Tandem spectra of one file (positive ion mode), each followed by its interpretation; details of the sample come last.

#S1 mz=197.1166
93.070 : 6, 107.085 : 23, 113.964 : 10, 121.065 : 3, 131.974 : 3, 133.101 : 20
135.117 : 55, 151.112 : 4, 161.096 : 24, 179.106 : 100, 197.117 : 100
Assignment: Losses: H2O (water) to 179.106. Loliolide, C11H16O3, [M+H]+, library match (level 2). SMILES CC1(C)CC(O)CC2(C)OC(=O)C=C12. It comes off at 235 s.

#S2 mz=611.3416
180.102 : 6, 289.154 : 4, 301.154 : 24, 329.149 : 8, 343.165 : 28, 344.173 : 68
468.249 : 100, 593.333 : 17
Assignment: Likely formula C33H46N4O7 ([M+H]+, ion C33H47N4O7+). Class: Tetrapyrroles and derivatives. (p = 0.95). It comes off at 237 s.

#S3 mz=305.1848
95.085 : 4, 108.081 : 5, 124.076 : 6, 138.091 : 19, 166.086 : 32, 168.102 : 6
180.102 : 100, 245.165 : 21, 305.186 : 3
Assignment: Peaks explained: 180.102 C10H14NO2+, 166.086 C9H12NO2+. Composition C17H25N2O3+; not identified further. (p = 0.98). It comes off at 237 s.

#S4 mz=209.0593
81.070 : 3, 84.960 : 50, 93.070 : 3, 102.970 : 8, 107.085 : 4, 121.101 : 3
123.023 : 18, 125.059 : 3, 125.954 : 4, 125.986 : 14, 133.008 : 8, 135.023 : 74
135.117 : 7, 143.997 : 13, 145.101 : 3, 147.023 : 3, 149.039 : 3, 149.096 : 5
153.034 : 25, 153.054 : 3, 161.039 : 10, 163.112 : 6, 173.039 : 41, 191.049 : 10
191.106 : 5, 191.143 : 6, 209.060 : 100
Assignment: Composition C14H9O2+; not identified further. May be an in-source fragment. (p = 0.94). It comes off at 238 s.

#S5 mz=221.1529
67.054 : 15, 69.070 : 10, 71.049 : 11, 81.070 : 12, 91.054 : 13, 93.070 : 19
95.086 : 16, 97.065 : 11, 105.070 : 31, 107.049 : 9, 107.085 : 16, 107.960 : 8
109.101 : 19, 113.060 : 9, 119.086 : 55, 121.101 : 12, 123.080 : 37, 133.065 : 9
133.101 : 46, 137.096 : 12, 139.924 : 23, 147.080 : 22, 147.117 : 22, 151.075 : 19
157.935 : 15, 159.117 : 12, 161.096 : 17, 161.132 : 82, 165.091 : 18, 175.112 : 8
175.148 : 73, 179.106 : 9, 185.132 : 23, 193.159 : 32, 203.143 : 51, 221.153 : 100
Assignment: Assigned ions: 175.148 C13H19+, 161.132 C12H17+, 119.086 C9H11+. Composition C14H21O2+; not identified further. (p = 1.00). It comes off at 240 s.

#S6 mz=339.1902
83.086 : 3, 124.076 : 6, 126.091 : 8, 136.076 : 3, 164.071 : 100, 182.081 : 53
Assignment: Fragment formulas: 182.081 C9H12NO3+, 164.071 C9H10NO2+. Formula C17H26N2O5 ([M+H]+), rings plus double bonds: 6. No structure assigned. It comes off at 240 s.

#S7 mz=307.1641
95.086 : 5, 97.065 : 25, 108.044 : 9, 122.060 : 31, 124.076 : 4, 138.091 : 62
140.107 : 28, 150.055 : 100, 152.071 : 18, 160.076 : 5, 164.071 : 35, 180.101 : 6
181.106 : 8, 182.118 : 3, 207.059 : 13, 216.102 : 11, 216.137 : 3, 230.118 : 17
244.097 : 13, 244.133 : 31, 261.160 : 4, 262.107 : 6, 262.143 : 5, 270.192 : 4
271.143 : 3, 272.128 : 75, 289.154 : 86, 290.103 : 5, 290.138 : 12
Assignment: Composition C16H23N2O4+; not identified further. (p = 0.98). It comes off at 241 s.

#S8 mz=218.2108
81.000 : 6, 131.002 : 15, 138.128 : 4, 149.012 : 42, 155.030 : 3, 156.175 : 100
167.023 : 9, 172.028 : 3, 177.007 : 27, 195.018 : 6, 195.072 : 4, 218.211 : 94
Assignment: Likely formula C12H27NO2 ([M+H]+, ion C12H28NO2+). Class: Organonitrogen compounds. (p = 0.98). It comes off at 242 s.
Possible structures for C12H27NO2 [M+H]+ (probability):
  2-[2-(octylamino)ethoxy]ethanol, CCCCCCCCNCCOCCO 29%
  other 71%

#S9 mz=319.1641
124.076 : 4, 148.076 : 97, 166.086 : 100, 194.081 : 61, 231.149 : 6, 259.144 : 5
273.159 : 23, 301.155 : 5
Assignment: Fragments: 166.086 C9H12NO2+, 148.076 C9H10NO+. Likely formula C17H22N2O4 ([M+H]+, ion C17H23N2O4+). (p = 0.95). It comes off at 242 s.

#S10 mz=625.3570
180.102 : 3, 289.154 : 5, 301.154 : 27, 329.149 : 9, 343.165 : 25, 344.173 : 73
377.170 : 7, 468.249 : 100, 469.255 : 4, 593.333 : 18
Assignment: Main product ions: 593.333 C33H45N4O6+, 468.249 C26H34N3O5+, 377.170 C19H25N2O6+, 343.165 C19H23N2O4+, 329.149 C18H21N2O4+, 301.154 C17H21N2O3+. Likely formula C34H48N4O7 ([M+H]+, ion C34H49N4O7+). (p = 0.97). It comes off at 246 s.

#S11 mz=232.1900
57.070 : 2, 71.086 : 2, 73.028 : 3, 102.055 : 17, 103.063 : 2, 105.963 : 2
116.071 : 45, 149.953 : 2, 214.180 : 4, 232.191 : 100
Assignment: Likely formula C12H25NO3 ([M+H]+, ion C12H26NO3+). (p = 0.88). It comes off at 246 s.

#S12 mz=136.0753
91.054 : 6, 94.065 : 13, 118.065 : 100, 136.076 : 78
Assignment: Peaks explained: 118.065 C8H8N+, 94.065 C6H8N+. Composition C8H10NO+; not identified further. (p = 1.00). It comes off at 249 s.

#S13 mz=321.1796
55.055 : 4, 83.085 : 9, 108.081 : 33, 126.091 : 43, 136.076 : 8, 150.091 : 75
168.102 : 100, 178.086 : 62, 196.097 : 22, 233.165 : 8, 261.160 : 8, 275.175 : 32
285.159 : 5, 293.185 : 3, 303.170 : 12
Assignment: Peaks explained: 178.086 C10H12NO2+, 168.102 C9H14NO2+, 150.091 C9H12NO+. Likely formula C17H24N2O4 ([M+H]+, ion C17H25N2O4+). (p = 0.92). It comes off at 250 s.

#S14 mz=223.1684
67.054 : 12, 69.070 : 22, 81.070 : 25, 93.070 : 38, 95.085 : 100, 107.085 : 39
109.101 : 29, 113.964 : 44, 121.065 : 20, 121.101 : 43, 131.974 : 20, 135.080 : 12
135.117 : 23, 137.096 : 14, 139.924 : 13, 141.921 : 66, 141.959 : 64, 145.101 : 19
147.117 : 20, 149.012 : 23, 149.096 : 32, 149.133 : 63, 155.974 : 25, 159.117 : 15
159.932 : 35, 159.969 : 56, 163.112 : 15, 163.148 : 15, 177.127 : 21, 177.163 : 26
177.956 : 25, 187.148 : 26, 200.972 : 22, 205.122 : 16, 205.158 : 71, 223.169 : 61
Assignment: Assigned ions: 205.158 C14H21O+, 95.085 C7H11+. Composition C14H23O2+; not identified further. (p = 0.99). It comes off at 254 s.
Possible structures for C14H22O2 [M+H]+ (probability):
  Kobusone, CC1(C)CC2C(=O)CCC3OC3(C)CCC21 7%
  CC12CCC(C1)C(C)(C)C1(CCCO1)C2=O 7%
  other 86%

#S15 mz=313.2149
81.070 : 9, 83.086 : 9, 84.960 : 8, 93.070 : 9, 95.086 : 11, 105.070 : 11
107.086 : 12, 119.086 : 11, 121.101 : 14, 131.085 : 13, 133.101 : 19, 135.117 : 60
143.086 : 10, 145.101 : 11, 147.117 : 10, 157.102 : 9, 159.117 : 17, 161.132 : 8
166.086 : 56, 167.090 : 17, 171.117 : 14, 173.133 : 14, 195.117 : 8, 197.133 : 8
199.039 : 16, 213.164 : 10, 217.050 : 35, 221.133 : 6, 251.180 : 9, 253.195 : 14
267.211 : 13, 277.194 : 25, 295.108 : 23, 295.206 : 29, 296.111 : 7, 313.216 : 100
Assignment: Fragments: 295.206 C21H27O+, 277.194 C21H25+, 159.117 C12H15+, 135.117 C10H15+, 133.101 C10H13+, 121.101 C9H13+. Composition C21H29O2+; not identified further. (p = 1.00). It comes off at 255 s.

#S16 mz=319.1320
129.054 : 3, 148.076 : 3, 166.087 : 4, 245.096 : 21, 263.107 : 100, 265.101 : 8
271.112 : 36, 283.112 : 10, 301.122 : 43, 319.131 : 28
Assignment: Fragment formulas: 301.122 C21H17O2+, 271.112 C20H15O+, 263.107 C18H15O2+, 245.096 C18H13O+. Composition C21H19O3+; not identified further. (p = 0.98). It comes off at 258 s.

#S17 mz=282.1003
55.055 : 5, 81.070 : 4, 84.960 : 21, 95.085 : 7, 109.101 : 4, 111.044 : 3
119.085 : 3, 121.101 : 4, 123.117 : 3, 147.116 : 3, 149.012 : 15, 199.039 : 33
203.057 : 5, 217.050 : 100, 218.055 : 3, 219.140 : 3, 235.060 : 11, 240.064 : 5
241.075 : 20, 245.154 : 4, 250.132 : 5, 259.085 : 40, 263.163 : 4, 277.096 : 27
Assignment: Unknown. It comes off at 258 s.

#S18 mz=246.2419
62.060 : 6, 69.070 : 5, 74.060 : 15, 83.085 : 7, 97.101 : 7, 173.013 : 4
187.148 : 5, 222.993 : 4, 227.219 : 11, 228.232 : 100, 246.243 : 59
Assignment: Peaks explained: 228.232 C14H30NO+, 97.101 C7H13+, 83.085 C6H11+, 74.060 C3H8NO+. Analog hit: N-(10-hydroxy-10-methylundecyl)acetamide | CC(=O)NCCCCCCCCCC(C)(C)O | [M+H]+ | delta +2.0157 | +H2. 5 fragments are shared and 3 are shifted. Formula C14H31NO2, [M+H]+. The link is tentative. It comes off at 261 s.

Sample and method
Organism: Felis chaus
Acquired on: Q Exactive
Preparation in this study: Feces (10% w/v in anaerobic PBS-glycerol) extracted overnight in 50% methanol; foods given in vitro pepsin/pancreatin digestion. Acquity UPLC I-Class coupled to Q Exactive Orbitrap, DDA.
Extract: 50% methanol
Method: LC-MS/MS, Q Exactive, DDA
Material: feces
Title: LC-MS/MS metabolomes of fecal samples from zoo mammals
Tags: Feces
